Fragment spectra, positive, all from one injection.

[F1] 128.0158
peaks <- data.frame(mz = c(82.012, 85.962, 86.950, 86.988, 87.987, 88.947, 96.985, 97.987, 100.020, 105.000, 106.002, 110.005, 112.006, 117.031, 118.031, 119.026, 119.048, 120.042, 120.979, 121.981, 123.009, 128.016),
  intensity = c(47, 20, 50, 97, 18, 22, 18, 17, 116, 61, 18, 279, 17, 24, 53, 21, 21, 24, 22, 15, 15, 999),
  label = c(NA, NA, NA, NA, NA, NA, NA, NA, "C4H6NS+", NA, NA, "C5H4NS+", NA, NA, NA, NA, NA, NA, NA, NA, NA, "C5H6NOS+ (precursor)"))
ID: Ion formula C5H6NOS+; adduct and structure open. Likely class: Pyridines and derivatives. RT = 11 s

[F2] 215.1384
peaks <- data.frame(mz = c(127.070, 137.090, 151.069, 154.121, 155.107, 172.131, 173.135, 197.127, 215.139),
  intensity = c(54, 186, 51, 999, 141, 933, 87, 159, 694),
  label = c(NA, "C4H13N2O3+", NA, "C9H16NO+", "C9H15O2+", "C9H18NO2+", NA, "C10H17N2O2+", "C10H19N2O3+ (precursor)"))
ID: Likely formula C10H18N2O3 ([M+H]+, ion C10H19N2O3+). RT = 148 s.
Structure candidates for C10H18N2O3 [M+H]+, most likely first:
- Dethiobiotin, CC1NC(=O)NC1CCCCCC(=O)O: 0.38
- 2-[1-[(carbamoylamino)methyl]cyclohexyl]acetic acid, NC(=O)NCC1(CC(=O)O)CCCCC1: 0.16
- none of these: 0.46

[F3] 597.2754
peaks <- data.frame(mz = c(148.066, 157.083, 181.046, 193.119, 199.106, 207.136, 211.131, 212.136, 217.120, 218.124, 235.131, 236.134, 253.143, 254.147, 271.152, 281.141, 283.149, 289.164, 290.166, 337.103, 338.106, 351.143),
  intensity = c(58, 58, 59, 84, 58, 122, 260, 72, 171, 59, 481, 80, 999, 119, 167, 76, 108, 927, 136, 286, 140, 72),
  label = c(NA, NA, NA, "C12H17O2+", NA, "C13H19O2+", "C12H19O3+", NA, "C14H17O2+", NA, "C14H19O3+", NA, "C14H21O4+", NA, "C14H23O5+", NA, "C22H19+", "C14H25O6+", NA, NA, NA, NA))
ID: Likely formula C26H44O15 ([M+H]+, ion C26H45O15+). RT = 154 s

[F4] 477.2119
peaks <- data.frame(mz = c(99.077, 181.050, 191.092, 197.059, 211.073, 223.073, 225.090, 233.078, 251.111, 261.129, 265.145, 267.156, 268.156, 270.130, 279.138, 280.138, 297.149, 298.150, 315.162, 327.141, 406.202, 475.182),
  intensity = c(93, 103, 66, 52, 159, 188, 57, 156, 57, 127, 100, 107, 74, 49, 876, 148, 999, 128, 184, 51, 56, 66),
  label = c(NA, "C9H9O4+", "C8H15O5+", "C13H9O2+", "C14H11O2+", "C15H11O2+", "C15H13O2+", "C13H13O4+", "C10H19O7+", NA, "C15H21O4+", "C15H23O4+", NA, NA, "C19H19O2+", NA, "C19H21O3+", NA, NA, "C16H23O7+", NA, NA))
ID: Likely formula C25H32O9 ([M+H]+, ion C25H33O9+). RT = 160 s

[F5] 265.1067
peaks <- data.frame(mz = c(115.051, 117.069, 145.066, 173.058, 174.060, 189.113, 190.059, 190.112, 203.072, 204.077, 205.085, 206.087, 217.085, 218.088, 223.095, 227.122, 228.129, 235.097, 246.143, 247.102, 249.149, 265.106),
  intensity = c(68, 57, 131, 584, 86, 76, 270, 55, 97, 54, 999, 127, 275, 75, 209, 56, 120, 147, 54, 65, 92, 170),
  label = c(NA, "C9H9+", NA, "C11H9O2+", NA, NA, NA, NA, NA, NA, "C12H13O3+", NA, "C13H13O3+", NA, "C12H15O4+", NA, NA, "C13H15O4+", NA, NA, NA, "C14H17O5+ (precursor)"))
ID: Ion formula C14H17O5+; adduct and structure open. RT = 163 s.
Structure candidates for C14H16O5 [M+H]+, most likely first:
- COC(=O)C=CC=Cc1cc(OC)c(O)c(OC)c1: 0.13
- none of these: 0.87

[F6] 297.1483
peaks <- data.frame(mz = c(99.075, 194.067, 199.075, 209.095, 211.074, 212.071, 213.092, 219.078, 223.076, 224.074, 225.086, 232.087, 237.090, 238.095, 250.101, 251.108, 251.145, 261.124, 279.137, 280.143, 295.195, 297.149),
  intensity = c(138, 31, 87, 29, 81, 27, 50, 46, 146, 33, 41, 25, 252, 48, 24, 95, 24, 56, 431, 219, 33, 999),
  label = c(NA, NA, "C13H11O2+", "C15H13O+", "C14H11O2+", NA, "C14H13O2+", "C16H11O+", "C15H11O2+", NA, NA, NA, "C16H13O2+", NA, NA, NA, NA, "C19H17O+", "C19H19O2+", NA, NA, "C19H21O3+ (precursor)"))
ID: Ion formula C19H21O3+; adduct and structure open. RT = 172 s

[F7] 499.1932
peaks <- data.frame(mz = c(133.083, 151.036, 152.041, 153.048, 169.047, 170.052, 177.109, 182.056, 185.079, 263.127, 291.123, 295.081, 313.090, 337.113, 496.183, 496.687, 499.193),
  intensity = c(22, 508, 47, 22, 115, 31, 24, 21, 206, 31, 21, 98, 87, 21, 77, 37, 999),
  label = c(NA, "C6H8NaO3+", NA, NA, "C6H10NaO4+", NA, NA, NA, NA, "C15H19O4+", "C16H19O5+", "C14H15O7+", NA, NA, NA, NA, "C25H32NaO9+ (precursor)"))
ID: Likely formula C25H32O9 ([M+Na]+, ion C25H32NaO9+). This ion alone may not settle the call. RT = 173 s

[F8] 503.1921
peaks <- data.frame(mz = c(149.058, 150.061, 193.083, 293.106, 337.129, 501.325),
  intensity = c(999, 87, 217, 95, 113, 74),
  label = c("C9H9O2+", NA, "C11H13O3+", NA, "C17H21O7+", NA))
ID: Likely formula C26H30O10 ([M+H]+, ion C26H31O10+). RT = 254 s.
Structure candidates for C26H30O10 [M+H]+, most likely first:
- O=C(CCC(=O)OCCOCCOC(=O)c1ccccc1)OCCOCCOC(=O)c1ccccc1 (in silico): 0.22
- none of these: 0.78

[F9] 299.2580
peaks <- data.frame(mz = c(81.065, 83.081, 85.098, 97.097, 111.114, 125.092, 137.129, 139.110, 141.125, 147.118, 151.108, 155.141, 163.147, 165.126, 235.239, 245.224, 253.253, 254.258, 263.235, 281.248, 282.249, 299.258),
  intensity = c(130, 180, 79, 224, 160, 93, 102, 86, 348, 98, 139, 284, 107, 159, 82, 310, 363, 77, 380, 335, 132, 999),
  label = c(NA, NA, NA, NA, NA, NA, NA, "C9H15O+", "C9H17O+", "C11H15+", NA, "C10H19O+", "C12H19+", NA, "C17H31+", "C18H29+", "C17H33O+", NA, "C18H31O+", "C18H33O2+", NA, "C18H35O3+ (precursor)"))
ID: Ion formula C18H35O3+; adduct and structure open. RT = 254 s.
Structure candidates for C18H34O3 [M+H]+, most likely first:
- 9-Oxooctadecanoic acid, CCCCCCCCCC(=O)CCCCCCCC(=O)O: 0.06
- FA 18:1+1O, CCCCCCCCC1OC1CCCCCCCC(=O)O: 0.04
- 10-Oxooctadecanoic acid, CCCCCCCCC(=O)CCCCCCCCC(=O)O: 0.03
- none of these: 0.87

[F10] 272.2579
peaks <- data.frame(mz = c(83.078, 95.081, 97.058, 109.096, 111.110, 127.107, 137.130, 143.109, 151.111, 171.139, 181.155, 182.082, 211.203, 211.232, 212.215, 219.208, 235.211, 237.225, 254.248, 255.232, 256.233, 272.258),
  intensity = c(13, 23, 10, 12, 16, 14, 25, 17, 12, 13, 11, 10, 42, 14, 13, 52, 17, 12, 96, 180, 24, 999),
  label = c(NA, NA, NA, NA, NA, NA, NA, NA, NA, "C10H19O2+", NA, NA, "C14H27O+", NA, NA, "C16H27+", NA, NA, "C16H32NO+", "C16H31O2+", NA, "C16H34NO2+ (precursor)"))
ID: Likely formula C16H33NO2 ([M+H]+, ion C16H34NO2+). RT = 272 s.
Structure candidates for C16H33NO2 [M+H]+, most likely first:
- Myristoyl Ethanolamide, CCCCCCCCCCCCCC(=O)NCCO: 0.42
- none of these: 0.58

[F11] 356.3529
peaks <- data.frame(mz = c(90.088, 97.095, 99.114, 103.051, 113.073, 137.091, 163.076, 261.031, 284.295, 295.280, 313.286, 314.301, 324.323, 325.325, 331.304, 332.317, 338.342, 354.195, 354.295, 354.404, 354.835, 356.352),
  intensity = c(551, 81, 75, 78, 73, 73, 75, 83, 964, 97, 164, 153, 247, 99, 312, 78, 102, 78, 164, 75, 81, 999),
  label = c(NA, NA, NA, NA, NA, NA, NA, NA, "C18H38NO+", NA, NA, "C19H40NO2+", "C21H42NO+", NA, NA, NA, "C22H44NO+", NA, NA, NA, NA, "C22H46NO2+ (precursor)"))
ID: Ion formula C22H46NO2+; adduct and structure open. Likely class: Fatty Acyls. RT = 344 s

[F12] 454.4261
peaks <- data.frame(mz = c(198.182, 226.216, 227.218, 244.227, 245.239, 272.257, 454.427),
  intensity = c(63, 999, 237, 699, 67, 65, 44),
  label = c("C12H24NO+", "C14H28NO+", NA, "C14H30NO2+", NA, "C16H34NO2+", "C28H56NO3+ (precursor)"))
ID: Likely formula C28H55NO3 ([M+H]+, ion C28H56NO3+). Likely class: Fatty Acyls. RT = 392 s.
Structure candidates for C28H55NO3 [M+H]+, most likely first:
- CCCCCCCCCCCCCC(=O)OCCNC(=O)CCCCCCCCCCC (in silico): 0.16
- N-dodecanoyl-N-(2-hydroxyethyl)tetradecanamide, CCCCCCCCCCCCCC(=O)N(CCO)C(=O)CCCCCCCCCCC: 0.04
- none of these: 0.80

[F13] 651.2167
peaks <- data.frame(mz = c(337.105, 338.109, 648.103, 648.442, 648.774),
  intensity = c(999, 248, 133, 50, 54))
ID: Ion formula C36H36NaO10+; adduct and structure open. RT = 437 s

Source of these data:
Organism or sample type: Homo sapiens
Instrument: maXis
This injection: clinical group: healthy; material: skin
Dataset: DrugMetabolism
Tags: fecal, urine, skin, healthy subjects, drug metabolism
